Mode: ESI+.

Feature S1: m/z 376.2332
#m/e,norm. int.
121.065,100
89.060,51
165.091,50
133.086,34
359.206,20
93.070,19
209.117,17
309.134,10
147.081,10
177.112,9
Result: Likely formula C18H30O7 ([M+NH4]+, ion C18H34NO7+). (p = 0.99). RT 405 s.
Chance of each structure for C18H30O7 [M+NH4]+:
- OCCOCCOCCOCCOCCOCCOc1ccccc1: 46%
- something else: 54%
Fragment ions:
- 359.206 C18H31O7+ loss of NH3
- 177.112 C8H17O4+
- 165.091 C10H13O2+
- 147.081 C10H11O+
- 133.086 C6H13O3+
- 121.065 C8H9O+
- 93.070 C7H9+
- 89.060 C4H9O2+

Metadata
Source given for the study: environmental samples
MS platform: Q Exactive
Study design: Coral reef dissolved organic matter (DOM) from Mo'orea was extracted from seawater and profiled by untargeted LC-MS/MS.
Setting: coral reef, Mo'orea
Method: Q Exactive LC-MS/MS, PPL extract
Material: seawater DOM (PPL extract)
Project: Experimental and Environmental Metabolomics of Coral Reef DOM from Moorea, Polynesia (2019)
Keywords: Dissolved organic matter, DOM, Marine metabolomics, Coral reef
